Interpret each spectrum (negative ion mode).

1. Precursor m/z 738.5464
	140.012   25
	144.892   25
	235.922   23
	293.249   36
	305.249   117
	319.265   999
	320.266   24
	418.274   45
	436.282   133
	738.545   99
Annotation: Ion formula C42H77NO7P-; adduct and structure open. Likely class: Glycerophospholipids.
Fragment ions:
305.249 = C20H33O2-
319.265 = C21H35O2-
418.274 = C21H41NO5P-
436.282 = C21H43NO6P-
738.545 = C42H77NO7P- precursor

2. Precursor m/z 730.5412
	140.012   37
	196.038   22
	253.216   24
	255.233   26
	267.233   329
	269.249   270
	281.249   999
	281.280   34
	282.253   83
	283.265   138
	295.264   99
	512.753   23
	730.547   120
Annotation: phosphatidylethanolamine; PE 35:1; C40H78NO8P; [M-H]-. Sum composition; the individual chains are not resolved.
Fragment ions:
267.233 = C17H31O2-
269.249 = C17H33O2-
281.249 = C18H33O2-
283.265 = C18H35O2-
295.264 = C19H35O2-
730.547 = C40H77NO8P- precursor

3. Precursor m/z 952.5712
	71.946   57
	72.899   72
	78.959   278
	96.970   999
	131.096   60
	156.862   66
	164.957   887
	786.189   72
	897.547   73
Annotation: Not annotated.

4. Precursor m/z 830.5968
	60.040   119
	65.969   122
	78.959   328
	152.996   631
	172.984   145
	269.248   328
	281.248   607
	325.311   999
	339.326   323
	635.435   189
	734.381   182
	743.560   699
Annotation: PS 18:1_21:0, C45H86NO10P, [M-H]-; phosphatidylserine by its class-specific fragments.
Fragment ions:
78.959 = O3P-
152.996 = C3H6O5P-
269.248 = C17H33O2-
281.248 = C18H33O2-
325.311 = C21H41O2-
339.326 = C22H43O2-
743.560 = C42H80O8P- (loss of C3H5NO2)

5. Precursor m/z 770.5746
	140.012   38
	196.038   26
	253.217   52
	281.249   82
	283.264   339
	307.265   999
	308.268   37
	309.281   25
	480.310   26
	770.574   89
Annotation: Fragments are those of a phosphatidylethanolamine. Mass fits PE 18:0_20:2, C43H82NO8P, as [M-H]-.
Fragment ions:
253.217 = C16H29O2-
281.249 = C18H33O2-
283.264 = C18H35O2-
307.265 = C20H35O2-
770.574 = C43H81NO8P- precursor

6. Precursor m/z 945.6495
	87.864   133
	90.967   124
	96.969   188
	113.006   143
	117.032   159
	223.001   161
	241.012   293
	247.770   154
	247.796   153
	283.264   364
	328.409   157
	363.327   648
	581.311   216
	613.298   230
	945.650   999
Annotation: PI 18:0_24:2, C51H95O13P, [M-H]-; phosphatidylinositol by its class-specific fragments.
Fragment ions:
96.969 = H2O4P-
223.001 = C6H8O7P-
241.012 = C6H10O8P-
283.264 = C18H35O2-
363.327 = C24H43O2-
581.311 = C27H50O11P-
613.298 = C27H50O13P-
945.650 = C51H94O13P- precursor

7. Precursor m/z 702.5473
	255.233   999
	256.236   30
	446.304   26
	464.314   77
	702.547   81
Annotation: Ion formula C39H77NO7P-; adduct and structure open. Likely class: Glycerophospholipids.
Fragment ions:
255.233 = C16H31O2-
464.314 = C23H47NO6P-
702.547 = C39H77NO7P- precursor

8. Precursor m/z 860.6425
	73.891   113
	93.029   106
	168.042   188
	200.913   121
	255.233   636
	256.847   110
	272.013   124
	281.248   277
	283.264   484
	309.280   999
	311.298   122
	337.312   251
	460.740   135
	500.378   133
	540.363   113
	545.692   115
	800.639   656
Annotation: C47H91NO10P-; most likely C46H90NO8P as [M+HCOO]-. No structure assigned.
Fragment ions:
168.042 = C4H11NO4P-
255.233 = C16H31O2-
283.264 = C18H35O2-
309.280 = C20H37O2-
337.312 = C22H41O2-

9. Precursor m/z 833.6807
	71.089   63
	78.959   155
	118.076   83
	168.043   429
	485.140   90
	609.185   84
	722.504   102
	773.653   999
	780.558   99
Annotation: [M+HCOO]- of SM 40:0;O2, C45H93N2O6P (rule-based lipid annotation).
Fragment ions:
78.959 = O3P-
168.043 = C4H11NO4P-
773.653 = C44H90N2O6P- (loss of C2H4O2)

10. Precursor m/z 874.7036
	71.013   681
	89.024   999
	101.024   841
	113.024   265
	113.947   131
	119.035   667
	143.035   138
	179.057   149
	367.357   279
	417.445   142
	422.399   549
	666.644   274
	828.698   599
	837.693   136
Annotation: Ion formula C49H96NO11-; adduct and structure open.
Fragment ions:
71.013 = C3H3O2-
89.024 = C3H5O3-
101.024 = C4H5O3-
113.024 = C5H5O3-
119.035 = C4H7O4-
143.035 = C6H7O4-
179.057 = C6H11O6-
367.357 = C24H47O2-

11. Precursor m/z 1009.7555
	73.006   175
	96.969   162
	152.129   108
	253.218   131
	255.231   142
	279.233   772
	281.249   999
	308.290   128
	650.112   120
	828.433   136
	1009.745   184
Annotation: C58H106O11P-; most likely C58H107O11P as [M-H]-. No structure assigned.
Fragment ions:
96.969 = H2O4P-
253.218 = C16H29O2-
279.233 = C18H31O2-
281.249 = C18H33O2-
1009.745 = C58H106O11P- precursor
Structure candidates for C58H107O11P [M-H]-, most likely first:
CCCCCC=CCC=CCCCCCCCC(=O)OC(COC(=O)CCCCCCCC=CCCCCCCCC)COP(=O)(O)OCC(CO)OC(=O)CCCCCCCCCCCCCCC: 0.30
CCCCCC=CCC=CCCCCCCCC(=O)OC(CO)COP(=O)(O)OCC(COC(=O)CCCCCCCCCCCCCCC)OC(=O)CCCCCCCC=CCCCCCCCC (in silico): 0.07
something else: 0.63

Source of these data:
Sample origin: Homo sapiens
MS platform: Thermo Q Exactive Orbitrap
Preparation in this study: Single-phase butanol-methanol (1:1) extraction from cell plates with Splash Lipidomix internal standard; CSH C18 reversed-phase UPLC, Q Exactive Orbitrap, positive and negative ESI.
Strain: LNCaP AI
Method: negative polarity, reversed-phase C18
Extract: butanol-methanol (1:1)
Material: LNCaP AI cells
Sample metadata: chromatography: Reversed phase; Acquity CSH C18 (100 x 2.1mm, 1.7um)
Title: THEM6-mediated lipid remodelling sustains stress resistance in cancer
